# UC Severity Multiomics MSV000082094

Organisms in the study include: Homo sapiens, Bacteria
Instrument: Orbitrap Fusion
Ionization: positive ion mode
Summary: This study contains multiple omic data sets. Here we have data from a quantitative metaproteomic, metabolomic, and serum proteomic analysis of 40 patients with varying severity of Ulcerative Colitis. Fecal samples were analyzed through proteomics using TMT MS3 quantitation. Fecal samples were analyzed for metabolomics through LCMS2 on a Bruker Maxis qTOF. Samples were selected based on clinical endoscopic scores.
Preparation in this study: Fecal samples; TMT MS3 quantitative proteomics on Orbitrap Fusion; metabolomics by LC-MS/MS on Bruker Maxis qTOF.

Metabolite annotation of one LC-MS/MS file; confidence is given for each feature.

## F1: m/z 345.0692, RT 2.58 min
• 84.042:7
• 156.101:7
• 183.115:7
• 202.115:6
• 207.056:26
• 219.050:6
• 225.069:10
• 235.048:26
• 235.150:7
• 236.058:9
• 247.057:8
• 263.042:100
• 264.042:28
• 291.033:66
• 309.047:62 = C16H9N2O5+ loss of 2 H2O
• 310.053:18
• 327.056:22
• 328.065:18
Annotation: C16H13N2O7+; most likely C16H12N2O7 as [M+H]+. No structure assigned.

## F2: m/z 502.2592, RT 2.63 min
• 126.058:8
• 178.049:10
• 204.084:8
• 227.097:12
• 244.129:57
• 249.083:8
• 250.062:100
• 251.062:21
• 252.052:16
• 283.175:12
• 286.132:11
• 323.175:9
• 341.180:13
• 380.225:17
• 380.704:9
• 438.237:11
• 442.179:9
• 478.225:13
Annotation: No confident match or formula.

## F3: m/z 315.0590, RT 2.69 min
• 167.058:9
• 168.047:9
• 179.059:36 = C12H7N2+ loss of C3H4O6
• 180.042:11
• 195.051:44
• 207.053:12 = C13H7N2O+ loss of C2H4O5
• 208.051:7
• 223.051:35
• 224.030:12
• 235.047:55
• 236.049:15
• 251.042:63
• 253.059:21 = C14H9N2O3+ loss of CH2O3
• 269.055:9 = C14H9N2O4+ loss of CH2O2
• 279.038:100
• 280.043:27
• 297.048:75 = C15H9N2O5+ loss of H2O
• 298.047:10
Annotation: C15H11N2O6+; most likely C15H10N2O6 as [M+H]+. No structure assigned.

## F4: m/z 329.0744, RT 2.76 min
• 180.044:3
• 192.066:5 = C10H10NO3+ loss of C6H3NO3
• 193.074:4
• 196.037:9
• 209.070:9 = C13H9N2O+ loss of C3H4O5
• 221.070:8 = C14H9N2O+ loss of C2H4O5
• 224.033:8
• 237.064:8 = C14H9N2O2+ loss of C2H4O4
• 249.064:34 = C15H9N2O2+ loss of CH4O4
• 250.067:6
• 265.059:38 = C15H9N2O3+ loss of CH2O2 + H2O
• 266.061:6
• 267.075:10 = C15H11N2O3+ loss of CH2O3
• 283.070:16 = C15H11N2O4+ loss of CH2O2
• 293.054:100 = C16H9N2O4+ loss of 2 H2O
• 294.057:14
• 311.064:44 = C16H11N2O5+ loss of H2O
• 312.068:7
Annotation: C16H13N2O6+; most likely C16H12N2O6 as [M+H]+. No structure assigned.
Possible structures for C16H12N2O6 [M+H]+ (probability): Actinocin, Cc1c2oc3c(C)ccc(C(=O)O)c3nc-2c(C(=O)O)c(N)c1=O (0.11); not listed (0.89)

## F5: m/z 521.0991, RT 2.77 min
• 98.095:9
• 101.071:7 = C4H9N2O+
• 136.045:8
• 143.123:7
• 147.112:9 = C6H15N2O2+
• 148.059:7
• 173.100:7
• 180.108:7
• 183.071:7
• 198.019:9
• 230.140:15
• 250.064:7
• 272.047:100
• 273.045:12
• 274.046:9
• 324.070:8
• 329.075:9
• 438.150:7
Annotation: The ion is C22H22N6NaO4S2+. This ion alone may not settle the call.

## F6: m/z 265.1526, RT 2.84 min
• 91.056:17
• 93.071:13 = C7H9+ loss of C7H12N2O3
• 96.061:8
• 103.056:75
• 108.043:28 = C6H6NO+ loss of C8H15NO2
• 113.041:7
• 116.072:9
• 120.081:100 = C8H10N+ loss of C6H11NO3
• 121.081:13
• 130.076:10
• 136.077:12
• 147.067:7
• 172.079:10
• 185.093:7
• 192.058:7
• 199.072:10
• 201.090:7 = C13H13O2+ loss of CH8N2O
• 233.166:8
Annotation: C14H21N2O3+; most likely C14H20N2O3 as [M+H]+. No structure assigned. Class: Carboxylic acids and derivatives.

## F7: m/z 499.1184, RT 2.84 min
• 95.060:3
• 156.009:35
• 157.009:4
• 184.085:18
• 250.063:100
• 251.066:12
• 252.060:4 = C11H14N3S2+
Annotation: The ion is C22H23N6O4S2+.

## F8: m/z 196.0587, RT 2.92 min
• 80.050:44 = C5H6N+ loss of C4H4O4
• 108.044:100 = C6H6NO+ loss of C3H4O3
• 109.030:3
• 109.048:10
• 136.039:23 = C7H6NO2+ loss of C2H4O2
• 137.042:3
Annotation: The ion is C9H10NO4+. Class: Benzene and substituted derivatives.

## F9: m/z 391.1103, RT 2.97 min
• 108.045:6 = C6H6NO+
• 136.038:51 = C7H6NO2+
• 152.070:4
• 178.049:100 = C9H8NO3+
• 179.052:10
• 196.059:67 = C9H10NO4+ loss of C9H9NO4
• 197.064:5
Annotation: The ion is C18H19N2O8+.

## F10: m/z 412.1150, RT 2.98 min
• 92.049:9 = C6H6N+
• 95.060:20 = C5H7N2+
• 108.044:25 = C6H6NO+
• 120.055:3
• 156.011:93 = C6H6NO2S+
• 157.007:12 = C5H5N2O2S+
• 158.006:3
• 184.086:57 = C11H10N3+
• 185.088:7
• 250.062:100
• 251.064:14
• 252.062:3
Annotation: C17H22N3O7S+; most likely C17H21N3O7S as [M+H]+. No structure assigned.
Possible structures for C17H21N3O7S [M+H]+ (probability): O=S(=O)(Nc1ccccn1)c1ccc(NC2OC(CO)C(O)C(O)C2O)cc1 (0.25); Nc1ccc(S(=O)(=O)N(c2ccccn2)C2OC(CO)C(O)C(O)C2O)cc1 (in silico) (0.05); not listed (0.70)

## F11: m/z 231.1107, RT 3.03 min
• 91.056:4
• 104.047:5
• 117.060:11
• 119.073:5
• 129.065:6 = C5H9N2O2+ loss of C8H6
• 130.064:23 = C9H8N+ loss of C4H7NO2
• 142.063:9 = C10H8N+ loss of C3H7NO2
• 143.072:100
• 144.079:19 = C10H10N+ loss of C3H5NO2
• 146.054:5
• 154.065:28 = C11H8N+ loss of C2H7NO2
• 156.080:13 = C11H10N+ loss of C2H5NO2
• 157.082:9
• 158.098:27
• 159.096:7
• 167.072:18
• 168.077:23
• 170.103:6
Annotation: [M+H]+ of C13H14N2O2. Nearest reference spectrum Tetrahydroharman-3-carboxylic acid, CC1NC(C(=O)O)Cc2c1[nH]c1ccccc21; the fit is partial, so an isomer is as likely.

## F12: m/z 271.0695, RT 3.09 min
• 107.057:6
• 108.046:13
• 115.053:9 = C9H7+ loss of C5H4N2O4
• 168.064:11
• 169.076:28 = C11H9N2+ loss of C3H2O4
• 170.056:7
• 180.067:11
• 182.053:6
• 196.063:13
• 197.069:100 = C12H9N2O+ loss of C2H2O3
• 198.078:10
• 209.070:49 = C13H9N2O+ loss of CH2O3
• 210.075:9
• 225.064:36 = C13H9N2O2+ loss of CH2O2
• 226.062:6
• 253.059:47 = C14H9N2O3+ loss of H2O
• 254.065:15
• 271.068:9 = precursor
Annotation: C14H11N2O4+; most likely C14H10N2O4 as [M+H]+. No structure assigned.

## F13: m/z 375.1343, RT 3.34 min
• 117.057:52
• 121.064:69 = C8H9O+
• 136.021:64 = C7H6NS+
• 149.057:27
• 150.035:100 = C8H8NS+
• 151.039:18
• 164.049:23
• 166.032:14 = C8H8NOS+
• 170.114:13
• 174.077:60
• 176.090:13 = C7H14NO4+ loss of C12H9NS
• 178.030:70 = C9H8NOS+ loss of C10H15NO3
• 191.062:13 = C10H11N2S+ loss of C9H12O4
• 194.025:14 = C9H8NO2S+ loss of C10H15NO2
• 207.056:46 = C10H11N2OS+ loss of C9H12O3
• 280.077:15 = C17H14NOS+ loss of C2H9NO3
• 298.081:19
• 306.139:15
Annotation: C19H23N2O4S+; most likely C19H22N2O4S as [M+H]+. No structure assigned.
Possible structures for C19H22N2O4S [M+H]+ (probability): CNCCN1C(=O)C(O)C(c2ccc(OC)cc2)S(=O)c2ccccc21 (in silico) (0.07); CNCCN1C(=O)C(O)C(O)(c2ccc(OC)cc2)Sc2ccccc21 (in silico) (0.03); not listed (0.90)

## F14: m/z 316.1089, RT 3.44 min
• 77.038:6 = C6H5+
• 93.074:6
• 108.079:9 = C7H10N+
• 120.080:25 = C8H10N+ loss of C8H8N2O2S
• 134.044:5
• 135.055:21 = C7H7N2O+ loss of C9H11NOS
• 136.074:28 = C8H10NO+ loss of C8H8N2OS
• 137.081:9
• 149.071:9 = C8H9N2O+ loss of C8H9NOS
• 150.090:17 = C9H12NO+ loss of C7H6N2OS
• 166.031:18 = C8H8NOS+ loss of C8H10N2O
• 167.039:7
• 168.046:11 = C8H10NOS+ loss of C8H8N2O
• 168.103:15
• 182.062:100 = C9H12NOS+ loss of C7H6N2O
• 183.066:12
• 184.057:7
• 283.128:18
Annotation: C16H18N3O2S+; most likely C16H17N3O2S as [M+H]+. No structure assigned.
Possible structures for C16H17N3O2S [M+H]+ (probability): 5-O-Desmethyl Omeprazole Sulfide, COc1c(C)cnc(CSc2nc3ccc(O)cc3[nH]2)c1C (0.48); Omeprazole 4-desmethylthioether, COc1ccc2nc(SCc3[nH]cc(C)c(=O)c3C)[nH]c2c1 (0.08); not listed (0.44)

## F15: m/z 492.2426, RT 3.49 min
• 87.059:8
• 114.088:11
• 129.067:7
• 136.074:8 = C8H10NO+
• 159.089:8
• 159.112:83 = C7H15N2O2+
• 160.109:7
• 187.107:34 = C8H15N2O3+
• 188.069:100 = C11H10NO2+
• 189.070:17
• 190.072:8
• 201.123:11 = C9H17N2O3+
• 205.096:56 = C11H13N2O2+
• 206.101:14
• 215.146:8
• 229.153:7 = C11H21N2O3+
• 306.140:32 = C10H20N5O6+ loss of C13H14O
• 307.148:9 = C12H23N2O7+ loss of C11H11N3
Annotation: C23H34N5O7+; most likely C23H33N5O7 as [M+H]+. No structure assigned.
Possible structures for C23H33N5O7 [M+H]+ (probability): CC(C)C(NC(=O)C(N)CO)C(=O)NC(C(=O)NC(Cc1c[nH]c2ccccc12)C(=O)O)C(C)O (in silico) (0.21); not listed (0.79)

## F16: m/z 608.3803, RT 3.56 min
• 84.046:8
• 87.103:8
• 89.062:63
• 106.055:8
• 116.065:12
• 133.086:100 = C6H13O3+ (*CCOCCOCCO)
• 134.087:9
• 140.075:9
• 175.094:13
• 177.112:56 = C8H17O4+ (*CCOCCOCCOCCO)
• 178.116:14
• 219.082:9
• 247.126:7
• 324.148:7
• 335.141:7
• 450.126:13
• 468.139:8
• 592.382:25
Annotation: [M+NH4]+ of C26H54O14: HO-PEG13-OH, OCCOCCOCCOCCOCCOCCOCCOCCOCCOCCOCCOCCOCCO.
Possible structures for C26H54O14 [M+NH4]+ (probability): HO-PEG13-OH, OCCOCCOCCOCCOCCOCCOCCOCCOCCOCCOCCOCCOCCO (0.96); not listed (0.04)

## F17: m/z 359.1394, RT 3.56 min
• 106.065:4
• 109.011:8 = C6H5S+
• 110.071:5
• 150.035:43 = C8H8NS+
• 151.037:5
• 162.054:13 = C9H8NO2+ loss of C10H15NOS
• 178.030:100 = C9H8NOS+ loss of C10H15NO2
• 179.034:6
• 180.032:4
• 180.066:3
• 181.066:3
Annotation: C19H23N2O3S+; most likely C19H22N2O3S as [M+H]+. No structure assigned. Class: Benzothiazepines.
Possible structures for C19H22N2O3S [M+H]+ (probability): Deacetyl-O-demethyldiltiazem, CN(C)CCN1C(=O)C(O)C(c2ccc(O)cc2)Sc2ccccc21 (0.50); CNCCN1C(=O)C(O)C(c2ccc(OC)cc2)Sc2ccccc21 (0.10); not listed (0.40)

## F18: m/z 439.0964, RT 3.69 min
• 147.044:17 = C9H7O2+
• 150.037:14 = C8H8NS+
• 178.032:100 = C9H8NOS+
• 179.035:10
• 204.100:10 = C12H14NO2+
Annotation: C19H23N2O6S2+; most likely C19H22N2O6S2 as [M+H]+. No structure assigned. Class: Benzothiazepines.
Possible structures for C19H22N2O6S2 [M+H]+ (probability): CN(C)CCN1C(=O)C(OS(=O)(=O)O)C(c2ccc(O)cc2)Sc2ccccc21 (in silico) (0.18); CN(C)CCN1C(=O)C(O)C(c2ccc(OS(=O)(=O)O)cc2)Sc2ccccc21 (in silico) (0.03); not listed (0.79)

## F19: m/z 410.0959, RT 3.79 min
• 178.049:9 = C9H8NO3+
• 239.046:6
• 240.048:9 = C10H10NO6+ loss of C10H6N2O
• 290.087:8
• 292.068:9 = C16H10N3O3+ loss of C4H6O4
• 301.058:7
• 318.086:6 = C18H12N3O3+ loss of C2H4O4
• 320.063:24 = C17H10N3O4+ loss of C3H6O3
• 329.057:7
• 330.085:13 = C19H12N3O3+ loss of CH4O4
• 338.075:7 = C17H12N3O5+ loss of C3H4O2
• 346.081:25 = C19H12N3O4+ loss of CH2O2 + H2O
• 347.074:6
• 374.076:100 = C20H12N3O5+ loss of 2 H2O
• 375.077:16
• 392.081:70
• 393.081:12
• 410.095:9 = precursor
Annotation: C20H16N3O7+; most likely C20H15N3O7 as [M+H]+. No structure assigned.

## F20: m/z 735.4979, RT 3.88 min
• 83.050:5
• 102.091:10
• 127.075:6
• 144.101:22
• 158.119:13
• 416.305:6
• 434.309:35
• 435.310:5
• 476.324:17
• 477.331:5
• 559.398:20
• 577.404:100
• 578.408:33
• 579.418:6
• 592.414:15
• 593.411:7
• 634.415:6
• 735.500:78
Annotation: No confident match or formula.

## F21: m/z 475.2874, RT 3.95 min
• 120.080:37 = C8H10N+
• 121.083:3
• 183.145:4
• 217.130:3
• 219.147:11 = C13H19N2O+
• 229.153:100 = C11H21N2O3+
• 230.156:13
• 247.143:3
Annotation: The ion is C25H39N4O5+.

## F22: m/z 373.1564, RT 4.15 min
• 109.010:6
• 150.037:32 = C8H8NS+
• 151.041:3
• 178.031:100 = C9H8NOS+ loss of C11H17NO2
• 179.034:11
Annotation: [M+H]+ of Desacetyldiltiazem (C20H24N2O3S); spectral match. COc1ccc(C2Sc3ccccc3N(CCN(C)C)C(=O)C2O)cc1 No standard was run, so an isomer is possible.

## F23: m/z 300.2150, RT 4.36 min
• 84.082:4
• 85.029:100 = C4H5O2+
• 86.032:5
• 91.055:9 = C7H7+
• 95.086:4 = C7H11+
• 119.049:10 = C8H7O+ loss of C8H23NO3
• 121.101:5 = C9H13+ loss of C7H17NO4
• 129.074:3
• 139.108:9
• 144.094:6
• 147.041:15
• 180.101:4
Annotation: The ion is C16H30NO4+. Class: Fatty Acyls.

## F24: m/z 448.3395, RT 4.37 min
• 100.074:8
• 128.070:12 = C6H10NO2+
• 255.210:4 = C19H27+ loss of C8H19NO4
• 273.219:10 = C19H29O+ loss of C8H17NO3
• 430.330:100 = C27H44NO3+ loss of H2O
• 431.330:33
• 432.330:3
Annotation: The ion is C27H46NO4+.

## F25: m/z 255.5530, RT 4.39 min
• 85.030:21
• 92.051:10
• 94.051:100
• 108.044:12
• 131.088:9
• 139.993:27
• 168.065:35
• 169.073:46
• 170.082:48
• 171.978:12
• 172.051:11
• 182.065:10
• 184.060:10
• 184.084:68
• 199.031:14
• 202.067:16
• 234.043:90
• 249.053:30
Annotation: No annotation.

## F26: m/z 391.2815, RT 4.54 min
• 105.069:44 = C8H9+
• 107.086:61 = C8H11+
• 119.085:68 = C9H11+
• 131.085:40 = C10H11+
• 133.101:73 = C10H13+
• 145.101:91 = C11H13+
• 147.115:80 = C11H15+
• 157.100:50 = C12H13+
• 159.117:46 = C12H15+
• 161.133:44 = C12H17+
• 171.116:36 = C13H15+
• 173.131:100 = C13H17+
• 199.146:46 = C15H19+ loss of C9H20O4
• 207.137:41 = C13H19O2+ loss of C11H20O2
• 213.163:38 = C16H21+ loss of C8H18O4
• 319.238:30 = C24H31+ loss of H8O4
• 337.252:55 = C24H33O+ loss of 3 H2O
• 355.261:79 = C24H35O2+ loss of 2 H2O
Annotation: The ion is C24H39O4+.

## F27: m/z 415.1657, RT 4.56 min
• 109.011:3 = C6H5S+
• 137.060:3 = C8H9O2+
• 150.037:19 = C8H8NS+
• 178.031:100 = C9H8NOS+
• 179.033:11
• 180.028:3 = C8H6NO4+
Annotation: Neutral formula C22H26N2O4S ([M+H]+); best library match Diltiazem, SMILES COc1ccc(C2Sc3ccccc3N(CCN(C)C)C(=O)C2OC(C)=O)cc1.

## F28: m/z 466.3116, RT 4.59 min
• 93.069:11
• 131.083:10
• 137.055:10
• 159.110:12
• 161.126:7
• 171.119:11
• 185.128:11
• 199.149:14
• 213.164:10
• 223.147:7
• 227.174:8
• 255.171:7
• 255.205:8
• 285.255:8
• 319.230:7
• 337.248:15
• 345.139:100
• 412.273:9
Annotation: Unassigned.

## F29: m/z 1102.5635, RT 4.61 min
• 129.054:20 = C6H9O3+
• 147.064:21 = C6H11O4+
• 163.059:10
• 239.088:13
• 257.099:18 = C12H17O6+
• 271.239:71 = C20H31+
• 272.243:17
• 273.093:28 = C12H17O7+
• 275.109:17 = C12H19O7+
• 293.120:100 = C12H21O8+
• 294.124:16
• 309.114:76 = C12H21O9+
• 310.117:16
• 325.110:12 = C12H21O10+
• 399.285:13 = C26H39O3+
• 417.295:25
• 455.172:20
• 471.168:16
Annotation: Tentative: Capsianoside ii (C50H84O25, [M+NH4]+), OCC1OC(OC(C)(C=C)CCC=C(C)CCC=C(C)CCC=C(C)COC2OC(C)C(O)C(OC3OC(COC4OC(C)C(O)C(O)C4O)C(O)C(O)C3O)C2O)C(OC2OC(CO)C(O)C(O)C2O)C(O)C1O, or a close isomer.
